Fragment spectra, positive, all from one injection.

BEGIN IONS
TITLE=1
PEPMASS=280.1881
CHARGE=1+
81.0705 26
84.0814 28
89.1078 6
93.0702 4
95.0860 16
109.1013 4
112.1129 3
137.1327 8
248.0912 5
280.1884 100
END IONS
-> Ion formula C14H27NNaO3+; adduct and structure open. This ion alone may not settle the call. Eluted at 547 s.
Peak assignments: 81.0705: C6H9+ | 84.0814: C5H10N+ | 93.0702: C7H9+ | 95.0860: C7H11+ | 109.1013: C8H13+ | 112.1129: C7H14N+ | 137.1327: C10H17+ | 280.1884: C14H27NNaO3+ precursor

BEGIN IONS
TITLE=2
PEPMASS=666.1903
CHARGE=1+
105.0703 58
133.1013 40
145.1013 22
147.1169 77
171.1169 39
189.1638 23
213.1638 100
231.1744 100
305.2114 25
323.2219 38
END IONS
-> C23H40NO19S+ fits the precursor and fragments; [M+H]+ of C23H39NO19S. Structure not assigned. Eluted at 593 s.
Peak assignments: 105.0703: C8H9+ | 147.1169: C11H15+ | 171.1169: C13H15+ | 189.1638: C14H21+ | 213.1638: C16H21+ | 231.1744: C16H23O+ | 305.2114: C19H29O3+ | 323.2219: C19H31O4+

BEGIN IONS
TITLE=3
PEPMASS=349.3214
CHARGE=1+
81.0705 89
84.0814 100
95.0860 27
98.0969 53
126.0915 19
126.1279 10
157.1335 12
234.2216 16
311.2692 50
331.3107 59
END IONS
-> C22H41N2O+; most likely C22H40N2O as [M+H]+. No structure assigned. Eluted at 322 s.
Peak assignments: 81.0705: C6H9+ | 84.0814: C5H10N+ | 95.0860: C7H11+ | 98.0969: C6H12N+ | 126.0915: C7H12NO+ | 126.1279: C8H16N+ | 157.1335: C8H17N2O+ | 234.2216: C16H28N+ | 331.3107: C22H39N2+

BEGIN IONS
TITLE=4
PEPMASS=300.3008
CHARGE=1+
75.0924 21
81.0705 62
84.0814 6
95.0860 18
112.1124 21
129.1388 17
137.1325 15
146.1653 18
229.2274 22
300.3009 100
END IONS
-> C17H38N3O+; most likely C17H37N3O as [M+H]+. No structure assigned. Eluted at 427 s.
Peak assignments: 75.0924: C3H11N2+ | 81.0705: C6H9+ | 84.0814: C5H10N+ | 95.0860: C7H11+ | 112.1124: C7H14N+ | 129.1388: C7H17N2+ | 137.1325: C10H17+ | 146.1653: C7H20N3+ | 229.2274: C13H29N2O+ | 300.3009: C17H38N3O+ precursor

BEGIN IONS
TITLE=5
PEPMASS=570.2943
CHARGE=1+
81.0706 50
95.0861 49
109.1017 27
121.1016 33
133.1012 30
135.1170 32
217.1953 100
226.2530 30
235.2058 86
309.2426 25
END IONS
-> Ion formula C25H48NO11S+; adduct and structure open. Eluted at 576 s.
Peak assignments: 81.0706: C6H9+ | 95.0861: C7H11+ | 109.1017: C8H13+ | 121.1016: C9H13+ | 135.1170: C10H15+ | 217.1953: C16H25+ | 226.2530: C15H32N+ | 235.2058: C16H27O+ | 309.2426: C19H33O3+

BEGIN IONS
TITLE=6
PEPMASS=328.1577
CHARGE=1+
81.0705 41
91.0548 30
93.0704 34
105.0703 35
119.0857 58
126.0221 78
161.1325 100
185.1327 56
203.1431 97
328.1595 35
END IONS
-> Ion formula C16H26NO4S+; adduct and structure open. Eluted at 461 s.
Peak assignments: 81.0705: C6H9+ | 91.0548: C7H7+ | 93.0704: C7H9+ | 105.0703: C8H9+ | 119.0857: C9H11+ | 126.0221: C2H8NO3S+ | 161.1325: C12H17+ | 185.1327: C14H17+ | 203.1431: C14H19O+ | 328.1595: C16H26NO4S+ precursor

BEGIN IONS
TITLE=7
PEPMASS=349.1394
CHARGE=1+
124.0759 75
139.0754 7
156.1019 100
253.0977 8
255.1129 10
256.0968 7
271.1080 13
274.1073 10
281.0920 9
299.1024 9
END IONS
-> Ion formula C17H21N2O6+; adduct and structure open. Eluted at 299 s.
Peak assignments: 124.0759: C7H10NO+ | 139.0754: C8H11O2+ | 156.1019: C8H14NO2+ | 253.0977: C15H13N2O2+ | 255.1129: C15H15N2O2+ | 256.0968: C15H14NO3+ | 271.1080: C15H15N2O3+ | 274.1073: C15H16NO4+ | 281.0920: C16H13N2O3+

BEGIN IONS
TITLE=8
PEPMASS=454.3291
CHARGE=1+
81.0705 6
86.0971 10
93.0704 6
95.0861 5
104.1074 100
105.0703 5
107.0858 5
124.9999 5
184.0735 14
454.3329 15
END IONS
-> Ion formula C22H49NO6P+; adduct and structure open. Likely class: Glycerophospholipids. Eluted at 592 s.
Peak assignments: 81.0705: C6H9+ | 86.0971: C5H12N+ | 93.0704: C7H9+ | 95.0861: C7H11+ | 104.1074: C5H14NO+ | 105.0703: C8H9+ | 107.0858: C8H11+ | 124.9999: C2H6O4P+ | 184.0735: C5H15NO4P+ | 454.3329: C22H49NO6P+ precursor

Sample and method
Source given for the study: environmental samples
Mass spectrometer: Q Exactive
Preparation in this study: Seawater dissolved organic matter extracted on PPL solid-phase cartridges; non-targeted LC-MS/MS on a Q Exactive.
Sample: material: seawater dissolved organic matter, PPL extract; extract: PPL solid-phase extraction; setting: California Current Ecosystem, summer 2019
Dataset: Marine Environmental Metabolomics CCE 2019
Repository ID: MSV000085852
